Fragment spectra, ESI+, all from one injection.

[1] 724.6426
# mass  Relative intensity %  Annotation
380.3152  3  C23H42NO3+
486.4144  3  C28H56NO5+
488.4301  47  C28H58NO5+
489.4325  5
724.6436  100  precursor
Result: Level 4: C44H86NO6+. RT 1361 s.

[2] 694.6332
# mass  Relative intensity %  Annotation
95.0850  3
109.1007  2
115.0861  5
121.1008  2
243.2101  7  C18H27+
260.2365  16  C18H30N+
261.2206  23  C18H29O+
274.2158  2
275.1995  3
278.2470  31  C18H32NO+
279.2309  5  C18H31O2+
292.2263  6  C18H30NO2+
296.2576  17  C18H34NO2+
310.2370  5  C18H32NO3+
314.2680  6  C18H36NO3+
328.2474  2
398.3982  11  C25H52NO2+
482.4189  5  C29H56NO4+
640.6043  8
658.6158  12
676.6242  100  C43H82NO4+ loss of H2O
694.6309  17  precursor
Result: Best ion formula, uncertain: C43H84NO5+. RT 1371 s.

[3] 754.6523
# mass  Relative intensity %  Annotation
144.1018  1
236.1485  4  C10H22NO5+
456.3669  4  C26H50NO5+
460.3596  1
470.3828  1  C27H52NO5+
474.3774  10  C26H52NO6+
484.3973  1  C28H54NO5+
488.3933  4  C27H54NO6+
498.4142  3  C29H56NO5+
502.4089  7  C28H56NO6+
516.4240  25  C29H58NO6+
530.4407  1
754.6533  100  precursor
Result: Fragments are those of a DGTS or DGTA betaine lipid. Mass fits DGTS 35:0, C45H87NO7, as [M+H]+. RT 1396 s.

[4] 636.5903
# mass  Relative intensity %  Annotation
95.0849  2  C7H11+
97.1006  1  C7H13+
107.0851  1  C8H11+
109.1007  2  C8H13+
119.0852  2  C9H11+
121.1007  2  C9H13+
123.1165  1
133.1008  2  C10H13+
135.1165  1  C10H15+
137.0959  1  C9H13O+
147.1163  1  C11H15+
233.2257  1
245.2257  6  C18H29+
250.2522  2  C17H32N+
262.2521  25  C18H32N+
263.2362  10  C18H31O+
268.2631  1
280.2625  27  C18H34NO+
281.2468  4  C18H33O2+
298.2732  23  C18H36NO2+
337.3100  1  C22H41O2+
338.3404  1  C22H44NO+
356.3515  6  C22H46NO2+
398.3623  1  C24H48NO3+
440.3719  2  C26H50NO4+
600.5708  3  C40H74NO2+ loss of 2 H2O
618.5804  21  C40H76NO3+ loss of H2O
636.5935  100  precursor
Result: Ion formula C40H78NO4+; adduct and structure open. Class: Fatty Acyls. RT 1403 s.

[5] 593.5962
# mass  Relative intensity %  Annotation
296.2933  5  C19H38NO+
309.3255  21  C20H41N2+
310.3095  99  C20H40NO+
313.3198  4  C19H41N2O+
323.3411  21  C21H43N2+
324.3252  100  C21H42NO+
327.3357  77  C20H43N2O+
338.3410  8  C22H44NO+
339.3441  4
341.3516  79  C21H45N2O+
355.3675  4  C22H47N2O+
593.5983  53  precursor
Result: Likely formula C38H76N2O2 ([M+H]+, ion C38H77N2O2+). Class: Fatty Acyls. RT 1422 s.
Chance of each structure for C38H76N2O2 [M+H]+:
CCCCCCCCCCCCCCCCCC(=O)NCCNC(=O)CCCCCCCCCCCCCCCCC: 0.13
CCCCCCCCCCCCCCCCCC(=O)NCCCNC(=O)CCCCCCCCCCCCCCCC (in silico): 0.07
none of these: 0.80

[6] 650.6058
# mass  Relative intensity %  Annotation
91.0535  1
93.0694  1
95.0849  2  C7H11+
97.1005  1  C7H13+
109.1008  1  C8H13+
119.0851  2  C9H11+
121.1008  2  C9H13+
123.1164  1
133.1007  2  C10H13+
135.1164  1  C10H15+
147.1165  1  C11H15+
149.1326  1
233.2252  1
245.2255  5  C18H29+
250.2521  2  C17H32N+
262.2520  20  C18H32N+
263.2362  8  C18H31O+
280.2624  23  C18H34NO+
281.2468  1
298.2730  20  C18H36NO2+
352.3561  1  C23H46NO+
370.3662  5  C23H48NO2+
412.3763  1  C25H50NO3+
422.3984  1
454.3871  1  C27H52NO4+
614.5863  2  C41H76NO2+ loss of 2 H2O
632.5953  17  C41H78NO3+ loss of H2O
650.6064  100  precursor
Result: Ion formula C41H80NO4+; adduct and structure open. RT 1435 s.

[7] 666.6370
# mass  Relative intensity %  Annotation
252.2680  3
264.2677  23  C18H34N+
265.2516  9  C18H33O+
282.2782  36  C18H36NO+
300.2886  41  C18H38NO2+
318.2991  17  C18H40NO3+
349.3453  4  C24H45O+
408.3815  2
630.6175  14  C42H80NO2+ loss of 2 H2O
648.6270  100  C42H82NO3+ loss of H2O
666.6317  40  precursor
Result: Ion formula C42H84NO4+; adduct and structure open. RT 1450 s.

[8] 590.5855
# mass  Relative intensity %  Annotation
95.0849  3
109.1009  2
121.1008  2
236.2366  10  C16H30N+
238.2522  12  C16H32N+
250.2522  100  C17H32N+
252.2680  8  C17H34N+
264.2676  70  C18H34N+
266.2835  7  C18H36N+
268.2628  19  C17H34NO+
278.2834  63  C19H36N+
282.2782  12  C18H36NO+
292.2994  3
296.2936  12  C19H38NO+
320.3300  6  C22H42N+
340.3552  2
485.2325  4
499.2113  3
515.2422  4
531.2375  18
559.2323  14
572.5782  5
590.5856  14  precursor
Result: ceramide; Cer 39:1;O2; C39H77NO3; [M+H-H2O]+. RT 1454 s.

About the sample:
Source given for the study: soil microbial community
Mass spectrometer: LTQ Orbitrap Velos Pro
Preparation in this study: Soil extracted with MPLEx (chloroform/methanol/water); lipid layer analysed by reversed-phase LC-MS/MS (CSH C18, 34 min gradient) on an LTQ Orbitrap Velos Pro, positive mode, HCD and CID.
Material: arid grassland soil
Treatment: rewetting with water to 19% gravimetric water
Time: 30 min after wet-up
Method: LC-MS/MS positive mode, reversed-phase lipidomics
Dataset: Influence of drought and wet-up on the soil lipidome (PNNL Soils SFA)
